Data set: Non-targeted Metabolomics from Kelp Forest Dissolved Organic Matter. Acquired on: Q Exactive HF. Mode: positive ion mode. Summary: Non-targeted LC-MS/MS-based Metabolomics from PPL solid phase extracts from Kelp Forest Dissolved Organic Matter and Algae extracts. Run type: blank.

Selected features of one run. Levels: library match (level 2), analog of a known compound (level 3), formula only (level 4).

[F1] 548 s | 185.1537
pk 55.0549 1 [C4H7+]
pk 57.0706 23 [C4H9+]
pk 67.0549 4 [C5H7+]
pk 71.0861 24 [C5H11+]
pk 73.0290 3 [C3H5O2+]
pk 81.0704 9 [C6H9+]
pk 117.9801 1
pk 123.1170 2 [C9H15+]
pk 141.1274 2 [C9H17O+]
pk 185.1536 100 [C11H21O2+ (precursor)]
Assignment: Ion formula C11H21O2+; adduct and structure open. Confidence 1.00.

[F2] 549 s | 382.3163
pk 57.0706 13 [C4H9+]
pk 59.0498 100 [C3H7O+]
pk 74.0971 16
pk 115.1120 14 [C7H15O+]
pk 117.0911 8 [C6H13O2+]
pk 173.1537 9 [C10H21O2+]
pk 219.0232 5
pk 219.0481 6
pk 257.1881 5
pk 303.3332 5
Assignment: Ion C19H44NO6+, likely [M+NH4]+ of C19H40O6; structure open. Likely class: Organooxygen compounds. Confidence 0.95.
Chance of each structure for C19H40O6 [M+NH4]+: 5,8,11,14-tetramethyl-4,7,10,13,16-pentaoxaicosan-2-ol, CCCCOCC(C)OCC(C)OCC(C)OCC(C)OCC(C)O 0.21; CCCCOC(C)COC(C)COC(C)COC(C)COC(C)CO 0.10; CC(C)COC(C)COC(C)COC(C)COC(C)COC(C)CO 0.06; other 0.63

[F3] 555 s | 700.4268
pk 87.0446 14 [C4H7O2+]
pk 89.0602 100 [C4H9O2+]
pk 105.0702 98 [C8H9+]
pk 119.0496 7 [C8H7O+]
pk 121.0650 92 [C8H9O+]
pk 131.0859 12 [C10H11+]
pk 133.0861 44 [C6H13O3+]
pk 147.0804 17 [C10H11O+]
pk 177.1125 7 [C8H17O4+]
pk 269.1541 11 [C18H21O2+]
Assignment: Ion C36H62NO12+, likely [M+NH4]+ of C36H58O12; structure open. Confidence 0.96.

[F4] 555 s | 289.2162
pk 85.0653 21 [C5H9O+]
pk 95.0860 7 [C7H11+]
pk 133.1012 7 [C10H13+]
pk 159.1171 7 [C12H15+]
pk 189.1268 11
pk 215.1433 31 [C15H19O+]
pk 233.1533 7 [C15H21O2+]
pk 243.2109 7 [C18H27+]
pk 271.2052 16
pk 289.2160 100 [C19H29O2+ (precursor)]
Assignment: Ion formula C19H29O2+; adduct and structure open. Confidence 1.00.

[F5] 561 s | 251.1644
pk 57.0706 100 [C4H9+ from *C(C)(C)C]
pk 139.0390 22 [C7H7O3+]
pk 195.1016 95 [C11H15O3+ from *c1cc(C(=O)O)cc(C(C)(C)C)c1O]
pk 219.7833 4
pk 251.1642 71 [C15H23O3+ (precursor)]
Assignment: Neutral formula C15H22O3 ([M+H]+); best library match 3,5-Di-Tert-Butyl-4-Hydroxybenzoic Acid, SMILES C(C)(C)(C)c1cc(C(=O)O)cc(C(C)(C)C)c1O.

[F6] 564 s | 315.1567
pk 86.9824 4
pk 109.1015 4 [C8H13+]
pk 126.0888 4
pk 139.0653 5
pk 145.1020 5 [C11H13+]
pk 147.0802 12 [C10H11O+]
pk 191.1051 5 [C10H16NaO2+]
pk 269.1896 7
pk 292.0610 4
pk 315.1564 100 [C17H24NaO4+ (precursor)]
Assignment: Ion formula C17H24NaO4+; adduct and structure open. This ion alone may not settle the call. Confidence 0.97.

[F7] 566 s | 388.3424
pk 57.0706 18 [C4H9+]
pk 67.0548 11 [C5H7+]
pk 74.0971 100
pk 81.0702 12 [C6H9+]
pk 83.0857 9 [C6H11+]
pk 89.0599 8
pk 95.0859 15 [C7H11+]
pk 109.1014 8 [C8H13+]
pk 218.1338 19
pk 303.3241 7
Assignment: Ion formula C22H46NO4+; adduct and structure open. Confidence 1.00.

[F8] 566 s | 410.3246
pk 74.0971 67 [C4H12N+]
pk 80.8685 3
pk 117.1263 3
pk 175.1134 4
pk 204.8168 4
pk 410.3237 100 [C22H45NNaO4+ (precursor)]
Assignment: Ion formula C22H45NNaO4+; adduct and structure open. This ion alone may not settle the call. Confidence 0.98.

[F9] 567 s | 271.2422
pk 81.0703 28 [C6H9+]
pk 109.1014 100 [C8H13+]
pk 145.1010 26 [C11H13+]
pk 173.0964 22
pk 173.1328 27 [C13H17+]
pk 187.1122 75
pk 225.1633 23
pk 243.1738 53
pk 253.1604 27
pk 271.2417 45 [C20H31+ (precursor)]
Assignment: Ion formula C20H31+; adduct and structure open. Confidence 0.92.
Chance of each structure: Ethylestrenol, CCC1(O)CCC2C3CCC4=CCCCC4C3CCC21C as [M+H-H2O]+ 0.22; Bolenol, CCC1(O)CCC2C3CC=C4CCCCC4C3CCC21C as [M+H-H2O]+ 0.04; CC1C=C2CCC3C(CCC4(C)C(C)CCC34)C2=CC1 as [M+H]+ 0.03; other 0.71

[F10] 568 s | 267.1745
pk 69.0703 19 [C5H9+]
pk 81.0704 30 [C6H9+]
pk 95.0857 26 [C7H11+]
pk 109.1014 20 [C8H13+]
pk 159.0806 62 [C11H11O+]
pk 169.1016 29 [C13H13+]
pk 211.1492 31 [C16H19+]
pk 225.1637 13 [C17H21+]
pk 250.0809 14
pk 267.1760 100 [C19H23O+ (precursor)]
Assignment: Ion formula C19H23O+; adduct and structure open. Confidence 0.99.

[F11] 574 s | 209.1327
pk 117.9598 27
pk 135.9699 8
pk 167.0856 100 [C13H11+]
pk 179.0855 7 [C14H11+]
pk 181.1015 11 [C14H13+]
pk 194.1097 11 [C15H14+•]
pk 209.1320 27 [C16H17+ (precursor)]
Assignment: Ion formula probably C16H17+. Confidence 0.65.

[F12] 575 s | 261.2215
pk 85.0654 27 [C5H9O+]
pk 95.0860 38 [C7H11+]
pk 107.0859 25 [C8H11+]
pk 109.0652 32 [C7H9O+]
pk 109.1015 31 [C8H13+]
pk 173.1326 24 [C13H17+]
pk 187.1482 32 [C14H19+]
pk 203.1796 32 [C15H23+]
pk 243.2108 69 [C18H27+]
pk 261.2213 100 [C18H29O+ (precursor)]
Assignment: Ion formula C18H29O+; adduct and structure open. Confidence 1.00.

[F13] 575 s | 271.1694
pk 95.0862 2 [C7H11+]
pk 131.0858 2 [C10H11+]
pk 155.0853 3 [C12H11+]
pk 173.0963 12 [C12H13O+]
pk 193.1017 3 [C15H13+]
pk 211.1117 7 [C15H15O+]
pk 239.0881 2
pk 253.1588 6 [C18H21O+]
pk 254.1124 12
pk 271.1692 100 [C18H23O2+ (precursor)]
Assignment: Ion formula C18H23O2+; adduct and structure open. Confidence 0.93.

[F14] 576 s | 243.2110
pk 95.0860 11 [C7H11+]
pk 119.0858 11 [C9H11+]
pk 145.1013 19 [C11H13+]
pk 147.1170 11 [C11H15+]
pk 159.1170 22 [C12H15+]
pk 161.1326 12 [C12H17+]
pk 173.1326 39 [C13H17+]
pk 187.1483 39 [C14H19+]
pk 201.1639 13 [C15H21+]
pk 243.2108 100 [C18H27+ (precursor)]
Assignment: Ion formula C18H27+; adduct and structure open. Confidence 1.00. Possibly an in-source product of F12.

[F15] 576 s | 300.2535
pk 55.0549 10 [C4H7+]
pk 69.0706 20 [C5H9+]
pk 71.0498 25 [C4H7O+]
pk 97.1017 17 [C7H13+]
pk 109.1017 26 [C8H13+]
pk 121.1014 13 [C9H13+]
pk 127.1120 100 [C8H15O+]
pk 139.1119 33 [C9H15O+]
pk 156.1386 26 [C9H18NO+]
pk 283.2270 11 [C17H31O3+]
Assignment: Ion formula C17H34NO3+; adduct and structure open. Confidence 1.00.

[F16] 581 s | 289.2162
pk 85.0655 15 [C5H9O+]
pk 107.0855 9 [C8H11+]
pk 159.0806 21 [C11H11O+]
pk 173.0963 12 [C12H13O+]
pk 189.1275 17 [C13H17O+]
pk 215.1431 100 [C15H19O+]
pk 229.1584 21 [C16H21O+]
pk 243.1747 11 [C17H23O+]
pk 271.2045 45
pk 289.2157 96 [C19H29O2+ (precursor)]
Assignment: Ion formula C19H29O2+; adduct and structure open. Confidence 1.00.

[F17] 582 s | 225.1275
pk 81.0705 10 [C6H9+]
pk 95.0860 14 [C7H11+]
pk 155.0856 100 [C12H11+]
pk 169.1015 9 [C13H13+]
pk 181.1010 14 [C14H13+]
pk 183.1169 26 [C14H15+]
pk 192.0936 18 [C15H12+•]
pk 207.1182 25 [C16H15+]
pk 217.0316 30
pk 225.1277 83 [C16H17O+ (precursor)]
Assignment: Ion formula C16H17O+; adduct and structure open. Confidence 0.99.

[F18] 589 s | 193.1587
pk 83.0861 21 [C6H11+]
pk 85.1018 19 [C6H13+]
pk 95.0860 34 [C7H11+]
pk 107.0860 36 [C8H11+]
pk 109.0651 18 [C7H9O+]
pk 109.1016 44 [C8H13+]
pk 119.0859 22 [C9H11+]
pk 137.0962 96 [C9H13O+]
pk 175.1485 21 [C13H19+]
pk 193.1588 100 [C13H21O+ (precursor)]
Assignment: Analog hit: 2,4,7,9-Tetramethyl-5-decyne-4,7-diol | CC(C)CC(C)(O)C#CC(C)(O)CC(C)C | [M+H-H2O]+ | delta -16.0313 | -CH4. That gives C13H21O+. The formula is firmer than the structure.

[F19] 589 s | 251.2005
pk 81.0704 36 [C6H9+]
pk 93.0704 38 [C7H9+]
pk 95.0860 55 [C7H11+]
pk 107.0860 31 [C8H11+]
pk 109.1016 30 [C8H13+]
pk 121.1015 35 [C9H13+]
pk 135.1169 95 [C10H15+]
pk 191.1795 100 [C14H23+]
pk 219.1745 40 [C15H23O+]
pk 251.2007 28 [C16H27O2+ (precursor)]
Assignment: Ion C16H27O2+, likely [M+H]+ of C16H26O2; structure open. Confidence 0.83.

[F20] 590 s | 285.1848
pk 85.0653 67 [C5H9O+]
pk 155.0853 8 [C12H11+]
pk 159.0806 11 [C11H11O+]
pk 197.1321 9 [C15H17+]
pk 201.1276 8 [C14H17O+]
pk 207.1170 10 [C16H15+]
pk 224.1197 13 [C16H16O+•]
pk 225.1274 100 [C16H17O+]
pk 267.1742 58 [C19H23O+]
pk 285.1848 56 [C19H25O2+ (precursor)]
Assignment: Ion formula C19H25O2+; adduct and structure open. Confidence 1.00.

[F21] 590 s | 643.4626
pk 57.0705 13 [C4H9+]
pk 71.0862 18 [C5H11+]
pk 73.0653 4 [C4H9O+]
pk 85.1018 17 [C6H13+]
pk 87.0447 10 [C4H7O2+]
pk 89.0602 100 [C4H9O2+]
pk 133.0860 31 [C6H13O3+]
pk 177.1122 5 [C8H17O4+]
Assignment: Ion formula C32H67O12+; adduct and structure open. Likely class: Organooxygen compounds. Confidence 0.98.

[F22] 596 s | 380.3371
pk 57.0706 30 [C4H9+]
pk 59.0500 5 [C3H7O+]
pk 71.0861 12 [C5H11+]
pk 74.0971 100
pk 85.1017 11 [C6H13+]
pk 89.0604 49
pk 90.0634 9
pk 97.0241 5
pk 133.0864 10
pk 266.8633 5
Assignment: Ion formula C20H46NO5+; adduct and structure open. Confidence 0.97.

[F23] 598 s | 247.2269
pk 57.0706 81 [C4H9+]
pk 71.0862 79 [C5H11+]
pk 85.1018 59 [C6H13+]
pk 89.0603 100
pk 107.0707 43 [C4H11O3+]
pk 124.0872 82
pk 131.0858 10
pk 159.1170 11
pk 229.1592 14
pk 232.1246 12
Assignment: Ion C14H31O3+, likely [M+H]+ of C14H30O3; structure open. Likely class: Organooxygen compounds. Confidence 0.98.
Chance of each structure for C14H30O3 [M+H]+: 2-(2-decoxyethoxy)ethanol, CCCCCCCCCCOCCOCCO 0.41; other 0.59

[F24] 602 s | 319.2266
pk 95.0858 10 [C7H11+]
pk 109.1016 16 [C8H13+]
pk 147.1170 10 [C11H15+]
pk 149.0960 10 [C10H13O+]
pk 165.1275 21 [C11H17O+]
pk 191.1429 16 [C13H19O+]
pk 217.1582 10
pk 255.2108 29 [C19H27+]
pk 273.2210 16
pk 319.2261 100 [C20H31O3+ (precursor)]
Assignment: Ion C20H31O3+, likely [M+H]+ of C20H30O3; structure open. Confidence 0.92.

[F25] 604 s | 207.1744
pk 57.0705 50 [C4H9+]
pk 79.0548 9 [C6H7+]
pk 85.0653 54 [C5H9O+]
pk 91.0547 5 [C7H7+]
pk 105.0702 10 [C8H9+]
pk 107.0858 100 [C8H11+]
pk 133.1012 6 [C10H13+]
pk 207.1743 6 [C14H23O+ (precursor)]
Assignment: Ion formula C14H23O+; adduct and structure open. Confidence 1.00.

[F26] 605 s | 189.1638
pk 91.0547 17 [C7H7+]
pk 95.0860 5 [C7H11+]
pk 105.0703 31 [C8H9+]
pk 119.0858 7 [C9H11+]
pk 133.1013 100 [C10H13+]
pk 147.1169 6 [C11H15+]
pk 189.1638 24 [C14H21+ (precursor)]
Assignment: Ion formula C14H21+; adduct and structure open. Confidence 1.00.

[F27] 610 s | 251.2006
pk 81.0704 9 [C6H9+]
pk 95.0860 24 [C7H11+]
pk 107.0859 10 [C8H11+]
pk 109.1015 22 [C8H13+]
pk 121.1014 14 [C9H13+]
pk 135.1169 12 [C10H15+]
pk 191.1794 100 [C14H23+]
pk 215.1794 11 [C16H23+]
pk 233.1899 17 [C16H25O+]
pk 251.2011 16 [C16H27O2+ (precursor)]
Assignment: Putatively Sclareolide (C16H26O2, [M+H]+): C1CC2(C)OC(=O)CC2C2(C)CCCC(C)(C)C12 Isomers are not excluded.

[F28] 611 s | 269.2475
pk 69.0705 94 [C5H9+]
pk 81.0704 26 [C6H9+]
pk 83.0862 38 [C6H11+]
pk 95.0860 42 [C7H11+]
pk 97.1016 25 [C7H13+]
pk 109.1015 100 [C8H13+]
pk 111.1171 23 [C8H15+]
pk 121.1015 22 [C9H13+]
pk 123.1171 70 [C9H15+]
pk 137.1326 33 [C10H17+]
Assignment: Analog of FA 16:1; mass difference +14.0157, +CH2. Likely C17H32O2, observed as [M+H]+. Likely change: one more CH2 (methylated form or homolog). The link is tentative.

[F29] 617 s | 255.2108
pk 69.0705 7 [C5H9+]
pk 83.0861 10 [C6H11+]
pk 131.0856 23 [C10H11+]
pk 143.0857 11 [C11H11+]
pk 157.1018 10 [C12H13+]
pk 159.1170 14 [C12H15+]
pk 173.1327 100 [C13H17+]
pk 185.1327 37 [C14H17+]
pk 199.1482 9 [C15H19+]
pk 255.2098 12 [C19H27+ (precursor)]
Assignment: Ion formula C19H27+; adduct and structure open. Confidence 1.00.
Chance of each structure: 18-Norabieta-8,11,13-trien-4-ol, CC(C)c1ccc2c(c1)CCC1C(C)(O)CCCC21C as [M+H-H2O]+ 0.38; C=C1CCCC2(C)c3ccc(C(C)C)cc3CCC12 as [M+H]+ 0.17; CC1=CCC2(C)c3ccc(C(C)C)cc3CCC2C1 as [M+H]+ 0.04; other 0.41

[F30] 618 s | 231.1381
pk 105.0702 6 [C8H9+]
pk 133.0652 6 [C9H9O+]
pk 133.1016 6 [C10H13+]
pk 159.0443 12 [C10H7O2+]
pk 161.0599 8 [C10H9O2+]
pk 161.0960 6 [C11H13O+]
pk 161.1326 6 [C12H17+]
pk 175.0754 15 [C11H11O2+]
pk 189.0908 10 [C12H13O2+]
pk 231.1379 100 [C15H19O2+ (precursor)]
Assignment: Ion formula C15H19O2+; adduct and structure open. Confidence 0.99.

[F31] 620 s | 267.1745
pk 155.0857 57 [C12H11+]
pk 169.1015 9 [C13H13+]
pk 181.1014 6 [C14H13+]
pk 192.0937 9
pk 197.1329 15 [C15H17+]
pk 207.1171 22 [C16H15+]
pk 211.1484 13 [C16H19+]
pk 224.1197 25 [C16H16O+•]
pk 225.1276 100 [C16H17O+]
pk 267.1747 31 [C19H23O+ (precursor)]
Assignment: Ion formula C19H23O+; adduct and structure open. Confidence 1.00.

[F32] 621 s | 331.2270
pk 93.0705 14 [C7H9+]
pk 107.0860 18 [C8H11+]
pk 149.0962 14 [C10H13O+]
pk 161.1323 18 [C12H17+]
pk 163.1121 29 [C11H15O+]
pk 189.1274 40 [C13H17O+]
pk 215.1433 35 [C15H19O+]
pk 253.1953 45 [C19H25+]
pk 271.2057 80 [C19H27O+]
pk 331.2266 100 [C21H31O3+ (precursor)]
Assignment: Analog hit: 7-oxo-13-epi-pimara-8,15-dien-18-oic acid | C=CC1(C)CCC2=C(C1)C(=O)CC1C(C)(C(=O)O)CCCC21C | [M+H]+ | delta +14.0157 | +CH2. Likely C21H30O3, observed as [M+H]+. Suggests one more CH2 (methylated form or homolog). The link is tentative.

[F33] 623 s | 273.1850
pk 135.0806 75 [C9H11O+]
pk 157.1011 8 [C12H13+]
pk 173.0598 11 [C11H9O2+]
pk 201.0542 10
pk 203.0710 10
pk 227.1797 9 [C17H23+]
pk 240.1505 9 [C17H20O+•]
pk 245.1536 27 [C16H21O2+]
pk 255.1746 78 [C18H23O+]
pk 273.1843 100 [C18H25O2+ (precursor)]
Assignment: Ion formula C18H25O2+; adduct and structure open. Confidence 0.98.

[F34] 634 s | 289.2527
pk 57.0706 17 [C4H9+]
pk 71.0863 13 [C5H11+]
pk 81.0704 12 [C6H9+]
pk 85.1018 11 [C6H13+]
pk 95.0861 24 [C7H11+]
pk 109.1015 15 [C8H13+]
pk 121.1017 11 [C9H13+]
pk 133.1013 11 [C10H13+]
pk 135.1170 16 [C10H15+]
pk 191.1796 100 [C14H23+]
Assignment: Ion formula C20H33O+; adduct and structure open. Confidence 1.00.

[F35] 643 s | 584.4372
pk 57.0706 35 [C4H9+]
pk 59.0498 8 [C3H7O+]
pk 71.0860 31 [C5H11+]
pk 73.0291 100 [C3H5O2+]
pk 74.0971 66
pk 85.1017 20 [C6H13+]
pk 89.0602 86 [C4H9O2+]
pk 133.0856 26 [C6H13O3+]
pk 177.1127 8 [C8H17O4+]
pk 554.8040 7
Assignment: Ion formula C29H62NO10+; adduct and structure open. Confidence 0.97.

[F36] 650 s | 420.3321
pk 57.0705 18 [C4H9+]
pk 71.0861 11 [C5H11+]
pk 74.0970 100
pk 85.1018 7 [C6H13+]
pk 149.0230 10
pk 171.1380 18 [C10H19O2+]
pk 303.3350 6
Assignment: Ion formula C22H46NO6+; adduct and structure open. Confidence 0.99.

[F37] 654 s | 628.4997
pk 57.0706 25 [C4H9+]
pk 71.0862 26 [C5H11+]
pk 73.0653 7 [C4H9O+]
pk 74.0971 22
pk 85.1018 16 [C6H13+]
pk 87.0446 7 [C4H7O2+]
pk 89.0602 100 [C4H9O2+]
pk 133.0861 39 [C6H13O3+]
pk 177.1121 9 [C8H17O4+]
pk 217.2313 5
Assignment: Ion formula C32H70NO10+; adduct and structure open. Likely class: Organooxygen compounds. Confidence 0.99.

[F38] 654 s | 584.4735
pk 57.0706 25 [C4H9+]
pk 71.0862 27 [C5H11+]
pk 73.0654 6 [C4H9O+]
pk 74.0971 23
pk 85.1017 16 [C6H13+]
pk 87.0445 4 [C4H7O2+]
pk 89.0602 100 [C4H9O2+]
pk 133.0861 36 [C6H13O3+]
pk 177.1124 9 [C8H17O4+]
Assignment: Ion formula C30H66NO9+; adduct and structure open. Likely class: Organooxygen compounds. Confidence 1.00.
